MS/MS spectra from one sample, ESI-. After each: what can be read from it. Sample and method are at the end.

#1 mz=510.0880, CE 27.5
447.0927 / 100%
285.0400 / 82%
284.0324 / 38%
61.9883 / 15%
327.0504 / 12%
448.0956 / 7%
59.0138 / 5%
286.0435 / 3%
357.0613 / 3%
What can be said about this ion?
Not annotated.

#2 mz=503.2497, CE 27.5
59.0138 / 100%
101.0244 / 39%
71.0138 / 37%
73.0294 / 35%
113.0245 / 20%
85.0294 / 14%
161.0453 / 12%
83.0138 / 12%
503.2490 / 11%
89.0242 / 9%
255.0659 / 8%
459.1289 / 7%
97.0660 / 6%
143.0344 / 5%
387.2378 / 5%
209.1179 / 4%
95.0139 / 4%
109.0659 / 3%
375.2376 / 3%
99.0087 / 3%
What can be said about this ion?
Likely formula C24H40O11 ([M-H]-, ion C24H39O11-). (p = 0.95).
Assigned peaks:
  59.0138 C2H3O2-
  71.0138 C3H3O2-
  73.0294 C3H5O2-
  83.0138 C4H3O2-
  85.0294 C4H5O2-
  89.0242 C3H5O3-
  97.0660 C6H9O-
  101.0244 C4H5O3-
  113.0245 C5H5O3-
  143.0344 C6H7O4-
  161.0453 C6H9O5-
  209.1179 C12H17O3-
  255.0659 C15H11O4-
  387.2378 C20H35O7-
  503.2490 C24H39O11- (precursor)

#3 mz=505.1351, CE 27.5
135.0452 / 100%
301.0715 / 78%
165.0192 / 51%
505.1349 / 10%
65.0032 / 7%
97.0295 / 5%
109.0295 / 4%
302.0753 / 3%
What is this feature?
Likely formula C24H26O12 ([M-H]-, ion C24H25O12-). Likely class: Flavonoids. (p = 0.99).
Assigned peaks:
  65.0032 C4HO-
  97.0295 C5H5O2-
  109.0295 C6H5O2-
  135.0452 C8H7O2-
  165.0192 C8H5O4-
  301.0715 C16H13O6-
  505.1349 C24H25O12- (precursor)

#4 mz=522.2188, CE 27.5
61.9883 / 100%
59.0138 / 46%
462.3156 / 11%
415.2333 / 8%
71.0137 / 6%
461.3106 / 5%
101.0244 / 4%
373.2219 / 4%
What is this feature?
The ion is best explained as C22H36NO13-.
Assigned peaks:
  59.0138 C2H3O2-
  71.0137 C3H3O2-
  101.0244 C4H5O3-
  415.2333 C21H35O8-

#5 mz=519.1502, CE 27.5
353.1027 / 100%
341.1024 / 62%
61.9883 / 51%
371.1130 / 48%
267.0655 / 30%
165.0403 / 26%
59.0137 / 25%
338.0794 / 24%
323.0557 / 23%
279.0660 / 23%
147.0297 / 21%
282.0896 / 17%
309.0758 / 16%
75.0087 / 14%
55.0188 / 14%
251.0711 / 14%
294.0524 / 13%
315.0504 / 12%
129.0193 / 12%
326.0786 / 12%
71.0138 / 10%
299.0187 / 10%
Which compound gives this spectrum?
Ion formula C25H27O12-; adduct and structure open. (p = 0.94).
Assigned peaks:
  55.0188 C3H3O-
  59.0137 C2H3O2-
  71.0138 C3H3O2-
  75.0087 C2H3O3-
  129.0193 C5H5O4-
  147.0297 C5H7O5-
  165.0403 C5H9O6-
  251.0711 C16H11O3-
  267.0655 C16H11O4-
  279.0660 C17H11O4-
  282.0896 C17H14O4-•
  315.0504 C16H11O7-
  323.0557 C18H11O6-
  338.0794 C19H14O6-•
  341.1024 C19H17O6-
  353.1027 C20H17O6-
  371.1130 C20H19O7-

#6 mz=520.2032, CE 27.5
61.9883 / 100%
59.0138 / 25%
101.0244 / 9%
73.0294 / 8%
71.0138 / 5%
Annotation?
Level 4: C22H34NO13-.
Assigned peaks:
  59.0138 C2H3O2-
  71.0138 C3H3O2-
  73.0294 C3H5O2-
  101.0244 C4H5O3-

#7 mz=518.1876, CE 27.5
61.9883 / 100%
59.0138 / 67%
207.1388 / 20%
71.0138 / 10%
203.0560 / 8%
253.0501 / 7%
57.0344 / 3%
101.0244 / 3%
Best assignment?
Ion formula probably C22H32NO13-. (p = 0.83).
Assigned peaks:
  59.0138 C2H3O2-
  71.0138 C3H3O2-
  203.0560 C8H11O6-
  207.1388 C13H19O2-
  253.0501 C15H9O4-

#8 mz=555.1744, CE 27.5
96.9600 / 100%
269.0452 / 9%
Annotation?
Not annotated.

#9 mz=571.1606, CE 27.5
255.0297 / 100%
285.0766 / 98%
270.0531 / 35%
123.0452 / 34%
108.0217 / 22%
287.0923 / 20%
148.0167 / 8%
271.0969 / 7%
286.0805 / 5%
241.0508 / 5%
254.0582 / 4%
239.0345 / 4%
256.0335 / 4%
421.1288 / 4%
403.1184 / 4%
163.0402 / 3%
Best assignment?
Ion formula C32H27O10-; adduct and structure open. (p = 0.98).
Assigned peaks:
  108.0217 C6H4O2-•
  123.0452 C7H7O2-
  241.0508 C14H9O4-
  270.0531 C15H10O5-•
  271.0969 C16H15O4-
  285.0766 C16H13O5-
  287.0923 C16H15O5-

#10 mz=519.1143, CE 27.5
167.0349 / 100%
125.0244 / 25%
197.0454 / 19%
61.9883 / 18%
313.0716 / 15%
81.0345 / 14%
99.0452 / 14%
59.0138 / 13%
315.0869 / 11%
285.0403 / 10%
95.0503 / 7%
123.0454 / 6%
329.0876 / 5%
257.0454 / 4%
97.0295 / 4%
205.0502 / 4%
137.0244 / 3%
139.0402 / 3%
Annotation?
Ion formula probably C24H23O13-. (p = 0.78).
Assigned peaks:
  59.0138 C2H3O2-
  81.0345 C5H5O-
  95.0503 C6H7O-
  99.0452 C5H7O2-
  123.0454 C7H7O2-
  125.0244 C6H5O3-
  167.0349 C8H7O4-
  197.0454 C9H9O5-
  285.0403 C15H9O6-
  313.0716 C17H13O6-
  315.0869 C17H15O6-
  329.0876 C14H17O9-

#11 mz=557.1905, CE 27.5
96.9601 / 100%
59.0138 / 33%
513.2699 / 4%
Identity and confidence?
Unknown.

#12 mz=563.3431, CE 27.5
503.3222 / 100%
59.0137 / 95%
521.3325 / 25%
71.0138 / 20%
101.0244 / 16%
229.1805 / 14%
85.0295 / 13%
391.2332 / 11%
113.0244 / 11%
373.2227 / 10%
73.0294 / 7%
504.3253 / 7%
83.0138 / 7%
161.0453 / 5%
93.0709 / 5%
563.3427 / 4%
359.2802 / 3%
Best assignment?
Ion formula C28H51O11-; adduct and structure open. (p = 0.98).
Assigned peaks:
  59.0137 C2H3O2-
  71.0138 C3H3O2-
  73.0294 C3H5O2-
  83.0138 C4H3O2-
  85.0295 C4H5O2-
  93.0709 C7H9-
  101.0244 C4H5O3-
  113.0244 C5H5O3-
  161.0453 C6H9O5-
  229.1805 C13H25O3-
  373.2227 C19H33O7-
  391.2332 C19H35O8-
  503.3222 C26H47O9- (C2H4O2 lost)
  521.3325 C26H49O10- (C2H2O lost)
  563.3427 C28H51O11- (precursor)

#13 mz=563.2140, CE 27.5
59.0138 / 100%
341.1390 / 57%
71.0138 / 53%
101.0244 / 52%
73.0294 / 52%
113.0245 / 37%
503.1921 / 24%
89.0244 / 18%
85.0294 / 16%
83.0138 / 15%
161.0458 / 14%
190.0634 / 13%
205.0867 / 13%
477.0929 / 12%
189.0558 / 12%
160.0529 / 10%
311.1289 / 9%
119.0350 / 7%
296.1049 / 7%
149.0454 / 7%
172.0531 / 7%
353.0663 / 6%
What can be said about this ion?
Ion formula C28H35O12-; adduct and structure open. (p = 0.99).
Assigned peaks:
  59.0138 C2H3O2-
  71.0138 C3H3O2-
  73.0294 C3H5O2-
  83.0138 C4H3O2-
  85.0294 C4H5O2-
  89.0244 C3H5O3-
  101.0244 C4H5O3-
  113.0245 C5H5O3-
  119.0350 C4H7O4-
  149.0454 C5H9O5-
  160.0529 C10H8O2-•
  161.0458 C6H9O5-
  189.0558 C11H9O3-
  190.0634 C11H10O3-•
  205.0867 C12H13O3-
  311.1289 C19H19O4-
  341.1390 C20H21O5-
  503.1921 C26H31O10- (C2H4O2 lost)

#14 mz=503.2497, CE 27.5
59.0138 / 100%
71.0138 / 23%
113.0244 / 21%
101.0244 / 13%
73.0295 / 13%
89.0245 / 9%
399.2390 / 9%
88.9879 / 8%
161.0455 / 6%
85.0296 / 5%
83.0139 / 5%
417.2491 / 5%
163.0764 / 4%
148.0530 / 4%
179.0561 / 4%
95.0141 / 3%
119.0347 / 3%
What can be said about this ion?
Ion formula C24H39O11-; adduct and structure open. (p = 0.99).
Assigned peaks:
  59.0138 C2H3O2-
  71.0138 C3H3O2-
  73.0295 C3H5O2-
  83.0139 C4H3O2-
  85.0296 C4H5O2-
  88.9879 C2HO4-
  89.0245 C3H5O3-
  101.0244 C4H5O3-
  113.0244 C5H5O3-
  161.0455 C6H9O5-
  399.2390 C21H35O7-
  417.2491 C21H37O8- (C3H2O3 lost)

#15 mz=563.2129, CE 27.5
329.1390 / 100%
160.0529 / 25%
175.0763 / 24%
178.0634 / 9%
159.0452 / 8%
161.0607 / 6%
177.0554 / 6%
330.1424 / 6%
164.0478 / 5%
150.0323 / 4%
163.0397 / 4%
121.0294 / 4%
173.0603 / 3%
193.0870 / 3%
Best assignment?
Likely formula C28H36O12 ([M-H]-, ion C28H35O12-). (p = 0.98).
Assigned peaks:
  159.0452 C10H7O2-
  160.0529 C10H8O2-•
  161.0607 C10H9O2-
  163.0397 C9H7O3-
  175.0763 C11H11O2-
  177.0554 C10H9O3-
  329.1390 C19H21O5-
Chance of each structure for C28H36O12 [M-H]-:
  0.19 COc1cc(CC2COC(c3ccc(OC4OC(COC(C)=O)C(O)C(O)C4O)c(OC)c3)C2CO)ccc1O
  0.81 other

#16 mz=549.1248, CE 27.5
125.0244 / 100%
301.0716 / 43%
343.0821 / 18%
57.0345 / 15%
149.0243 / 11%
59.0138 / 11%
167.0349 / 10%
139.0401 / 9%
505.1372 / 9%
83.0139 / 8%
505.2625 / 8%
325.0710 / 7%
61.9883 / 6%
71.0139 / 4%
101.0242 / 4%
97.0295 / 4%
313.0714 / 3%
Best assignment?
Likely formula C25H26O14 ([M-H]-, ion C25H25O14-). (p = 0.96).
Assigned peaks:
  57.0345 C3H5O-
  59.0138 C2H3O2-
  83.0139 C4H3O2-
  125.0244 C6H5O3-
  139.0401 C7H7O3-
  149.0243 C8H5O3-
  167.0349 C8H7O4-
  301.0716 C16H13O6-
  325.0710 C18H13O6-
  343.0821 C18H15O7-
  505.1372 C24H25O12- (CO2 lost)

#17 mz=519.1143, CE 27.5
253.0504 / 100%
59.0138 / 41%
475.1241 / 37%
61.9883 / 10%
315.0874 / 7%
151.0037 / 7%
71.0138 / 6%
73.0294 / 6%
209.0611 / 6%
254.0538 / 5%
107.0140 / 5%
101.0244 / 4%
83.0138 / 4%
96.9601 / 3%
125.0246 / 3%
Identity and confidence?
Likely formula C24H24O13 ([M-H]-, ion C24H23O13-). (p = 0.99).
Assigned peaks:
  59.0138 C2H3O2-
  71.0138 C3H3O2-
  73.0294 C3H5O2-
  101.0244 C4H5O3-
  209.0611 C14H9O2-
  253.0504 C15H9O4-
  315.0874 C17H15O6-
  475.1241 C23H23O11- (CO2 lost)
Chance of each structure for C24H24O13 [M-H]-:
  0.13 O=C(O)CC(=O)OCC1OC(OC2C(=O)c3c(O)cc(O)cc3OC2c2ccccc2)C(O)C(O)C1O (in silico)
  0.87 other

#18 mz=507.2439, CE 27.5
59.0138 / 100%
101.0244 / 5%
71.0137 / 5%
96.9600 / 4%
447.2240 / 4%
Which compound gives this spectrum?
Ion formula C23H39O12-; adduct and structure open. (p = 1.00).
Assigned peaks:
  59.0138 C2H3O2-
  71.0137 C3H3O2-
  101.0244 C4H5O3-

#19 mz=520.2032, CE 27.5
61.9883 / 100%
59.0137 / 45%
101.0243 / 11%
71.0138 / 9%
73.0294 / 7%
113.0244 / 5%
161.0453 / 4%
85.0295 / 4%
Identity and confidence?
Precursor ion composition C22H34NO13-; no structure assigned.
Assigned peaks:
  59.0137 C2H3O2-
  71.0138 C3H3O2-
  73.0294 C3H5O2-
  101.0243 C4H5O3-
  113.0244 C5H5O3-
  161.0453 C6H9O5-

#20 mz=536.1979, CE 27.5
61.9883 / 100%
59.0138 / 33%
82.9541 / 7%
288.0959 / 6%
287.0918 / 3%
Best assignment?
No confident match or formula.

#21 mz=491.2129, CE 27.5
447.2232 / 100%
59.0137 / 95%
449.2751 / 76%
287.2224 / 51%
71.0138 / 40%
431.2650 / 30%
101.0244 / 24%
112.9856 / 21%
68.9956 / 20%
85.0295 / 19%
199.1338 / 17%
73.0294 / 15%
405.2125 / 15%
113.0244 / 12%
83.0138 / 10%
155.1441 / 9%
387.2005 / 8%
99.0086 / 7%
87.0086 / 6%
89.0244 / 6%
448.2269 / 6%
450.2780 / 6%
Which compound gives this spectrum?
Likely formula C22H36O12 ([M-H]-, ion C22H35O12-). Likely class: Prenol lipids. (p = 0.92).
Assigned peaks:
  59.0137 C2H3O2-
  71.0138 C3H3O2-
  73.0294 C3H5O2-
  83.0138 C4H3O2-
  85.0295 C4H5O2-
  87.0086 C3H3O3-
  89.0244 C3H5O3-
  99.0086 C4H3O3-
  101.0244 C4H5O3-
  113.0244 C5H5O3-
  155.1441 C10H19O-
  199.1338 C11H19O3-
  287.2224 C16H31O4-
  405.2125 C19H33O9- (C3H2O3 lost)
  447.2232 C21H35O10- (CO2 lost)

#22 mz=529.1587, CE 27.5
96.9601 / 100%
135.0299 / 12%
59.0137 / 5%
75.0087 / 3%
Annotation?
Unassigned.

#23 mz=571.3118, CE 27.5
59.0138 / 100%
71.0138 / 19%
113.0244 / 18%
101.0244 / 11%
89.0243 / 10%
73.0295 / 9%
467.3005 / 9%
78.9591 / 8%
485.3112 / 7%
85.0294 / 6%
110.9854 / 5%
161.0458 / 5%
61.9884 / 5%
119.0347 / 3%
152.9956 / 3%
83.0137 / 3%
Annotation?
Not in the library, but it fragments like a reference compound (C=C1C(OC2OC(CO)C(O)C(O)C2O)CC2C(C)(C)C(O)CCC2(C)C1CCC(C)=CCOC(=O)CC(=O)O) offset by +2.0157 = +H2. 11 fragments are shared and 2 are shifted. Formula C29H48O11, [M-H]-. The formula is firmer than the structure.
Assigned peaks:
  59.0138 C2H3O2-
  71.0138 C3H3O2-
  73.0295 C3H5O2-
  83.0137 C4H3O2-
  85.0294 C4H5O2-
  89.0243 C3H5O3-
  101.0244 C4H5O3-
  113.0244 C5H5O3-
  119.0347 C4H7O4-
  161.0458 C6H9O5-
  467.3005 C26H43O7-
  485.3112 C26H45O8- (C3H2O3 lost)

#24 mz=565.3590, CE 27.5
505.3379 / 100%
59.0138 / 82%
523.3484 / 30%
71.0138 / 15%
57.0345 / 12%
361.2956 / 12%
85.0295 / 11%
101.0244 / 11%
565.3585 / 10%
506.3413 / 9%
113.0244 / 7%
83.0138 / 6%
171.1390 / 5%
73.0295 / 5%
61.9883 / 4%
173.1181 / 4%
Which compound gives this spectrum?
Ion formula C28H53O11-; adduct and structure open. Likely class: Fatty Acyls. (p = 0.98).
Assigned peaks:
  57.0345 C3H5O-
  59.0138 C2H3O2-
  71.0138 C3H3O2-
  73.0295 C3H5O2-
  83.0138 C4H3O2-
  85.0295 C4H5O2-
  101.0244 C4H5O3-
  113.0244 C5H5O3-
  171.1390 C10H19O2-
  361.2956 C20H41O5-
  505.3379 C26H49O9- (C2H4O2 lost)
  523.3484 C26H51O10- (C2H2O lost)
  565.3585 C28H53O11- (precursor)

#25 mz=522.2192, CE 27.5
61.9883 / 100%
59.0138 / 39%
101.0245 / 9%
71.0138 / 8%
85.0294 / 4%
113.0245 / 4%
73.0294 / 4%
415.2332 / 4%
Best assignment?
The ion is best explained as C22H36NO13-.
Assigned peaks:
  59.0138 C2H3O2-
  71.0138 C3H3O2-
  73.0294 C3H5O2-
  85.0294 C4H5O2-
  101.0245 C4H5O3-
  113.0245 C5H5O3-

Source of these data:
Species named by the depositors: Erythrina variegata
Acquired on: Q Exactive
Data set: Reference metabolome of Erythrina variegata, several tissues, redundant spectra removed
